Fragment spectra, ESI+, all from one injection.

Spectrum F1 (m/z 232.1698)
105.9628 = 52, 160.1115 = 51 C11H14N+ (loss of C4H8O), 172.1111 = 66, 186.1282 = 53 C13H16N+ (loss of C2H6O), 204.1386 = 54 C13H18NO+ (loss of C2H4), 214.1228 = 75, 214.1596 = 181 C15H20N+ (loss of H2O), 217.1463 = 53 C14H19NO+•, 232.1698 = 10000 C15H22NO+ precursor
Annotation: Ion formula C15H22NO+; adduct and structure open. tR 205 s.

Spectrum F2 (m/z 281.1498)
124.0760 = 479 C7H10NO+ (loss of C7H11NO3), 138.0914 = 421 C8H12NO+ (loss of C6H9NO3), 147.0916 = 1810 C9H11N2+ (loss of C5H10O4), 165.1026 = 1982 C9H13N2O+ (loss of C5H8O3), 176.1072 = 411 C11H14NO+ (loss of C3H7NO3), 218.1181 = 829 C13H16NO2+ (loss of CH5NO2), 234.9615 = 604, 236.1289 = 1295 C13H18NO3+ (loss of CH3NO), 240.1236 = 511 C12H18NO4+ (loss of C2H3N), 246.1128 = 726 C14H16NO3+ (loss of H2O + NH3), 263.1390 = 2666 C14H19N2O3+ (loss of H2O), 263.1773 = 424, 264.1225 = 1405 C14H18NO4+ (loss of NH3), 281.1497 = 10000 C14H21N2O4+ precursor
Annotation: Ion formula probably C14H21N2O4+. tR 204 s.

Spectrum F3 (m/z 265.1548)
124.0757 = 371 C7H10NO+ (loss of C7H11NO2), 145.1013 = 327 C11H13+ (loss of C3H8N2O3), 182.9027 = 416, 192.1021 = 348 C11H14NO2+ (loss of C3H7NO), 202.1236 = 379 C13H16NO+ (loss of CH5NO2), 220.0968 = 290 C12H14NO3+ (loss of C2H7N), 220.1339 = 565 C13H18NO2+ (loss of CH3NO), 224.1284 = 284 C12H18NO3+ (loss of C2H3N), 230.1181 = 416 C14H16NO2+ (loss of H2O + NH3), 247.1084 = 432, 247.1442 = 2329 C14H19N2O2+ (loss of H2O), 248.0915 = 310, 248.1275 = 728 C14H18NO3+ (loss of NH3), 265.1555 = 10000 C14H21N2O3+ precursor
Annotation: Ion formula C14H21N2O3+; adduct and structure open. tR 208 s.

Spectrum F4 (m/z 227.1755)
83.0856 = 430 C6H11+ (loss of C6H12N2O2), 100.1121 = 10000 C6H14N+ (loss of C6H9NO2), 209.1650 = 3049 C12H21N2O+ (loss of H2O), 227.1755 = 4783 C12H23N2O2+ precursor
Annotation: Ion formula C12H23N2O2+; adduct and structure open. tR 207 s.

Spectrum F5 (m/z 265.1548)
124.0760 = 352 C7H10NO+ (loss of C7H11NO2), 150.0916 = 859 C9H12NO+ (loss of C5H9NO2), 154.0860 = 480 C8H12NO2+ (loss of C6H9NO), 178.1225 = 273 C11H16NO+ (loss of C3H5NO2), 192.1020 = 310 C11H14NO2+ (loss of C3H7NO), 202.1227 = 297 C13H16NO+ (loss of CH5NO2), 220.0980 = 340 C12H14NO3+ (loss of C2H7N), 220.1342 = 292 C13H18NO2+ (loss of CH3NO), 224.1286 = 330 C12H18NO3+ (loss of C2H3N), 229.1338 = 330 C14H17N2O+ (loss of 2 H2O), 247.1084 = 354, 247.1450 = 2343 C14H19N2O2+ (loss of H2O), 248.1283 = 909 C14H18NO3+ (loss of NH3), 265.1558 = 10000 C14H21N2O3+ precursor
Annotation: Ion formula C14H21N2O3+; adduct and structure open. tR 196 s.

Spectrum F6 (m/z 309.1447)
110.0602 = 639 C6H8NO+ (loss of C9H13NO4), 124.0757 = 1010 C7H10NO+ (loss of C8H11NO4), 136.0759 = 617 C8H10NO+ (loss of C7H11NO4), 138.0912 = 2824 C8H12NO+ (loss of C7H9NO4), 202.1228 = 601 C13H16NO+ (loss of C2H5NO4), 246.1122 = 1131 C14H16NO3+ (loss of CH5NO2), 263.1383 = 947 C14H19N2O3+ (loss of CH2O2), 264.1202 = 1275, 274.1077 = 897 C15H16NO4+ (loss of H2O + NH3), 275.0652 = 1174, 291.1335 = 3612 C15H19N2O4+ (loss of H2O), 291.1700 = 1264, 292.1170 = 1747, 309.1451 = 10000 C15H21N2O5+ precursor
Annotation: Ion formula C15H21N2O5+; adduct and structure open. tR 204 s.

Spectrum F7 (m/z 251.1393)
138.0913 = 356 C8H12NO+ (loss of C5H7NO2), 164.1074 = 605 C10H14NO+ (loss of C3H5NO2), 174.0912 = 322 C11H12NO+ (loss of C2H7NO2), 188.1068 = 495 C12H14NO+ (loss of CH5NO2), 190.1226 = 404 C12H16NO+ (loss of CH3NO2), 192.1023 = 479 C11H14NO2+ (loss of C2H5NO), 205.1344 = 442 C12H17N2O+ (loss of CH2O2), 206.1180 = 2206 C12H16NO2+ (loss of CH3NO), 210.1122 = 872 C11H16NO3+ (loss of C2H3N), 216.1025 = 392 C13H14NO2+ (loss of H2O + NH3), 233.1291 = 3279 C13H17N2O2+ (loss of H2O), 233.1667 = 323, 234.1124 = 1703 C13H16NO3+ (loss of NH3), 251.1396 = 10000 C13H19N2O3+ precursor
Annotation: Likely formula C13H18N2O3 ([M+H]+, ion C13H19N2O3+). tR 208 s.

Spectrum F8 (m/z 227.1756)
100.1122 = 10000 C6H14N+ (loss of C6H9NO2), 209.1651 = 3147 C12H21N2O+ (loss of H2O), 227.1755 = 4487 C12H23N2O2+ precursor
Annotation: Ion formula C12H23N2O2+; adduct and structure open. tR 201 s.

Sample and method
Source given for the study: environmental samples
MS platform: Q Exactive
This injection: material: dissolved organic matter from seawater (PPL extract); method: C18 reverse phase, Q Exactive, positive ESI; extract: solid phase extraction (PPL), methanol
Data set: Lab ETNP 2017 and 2018
MassIVE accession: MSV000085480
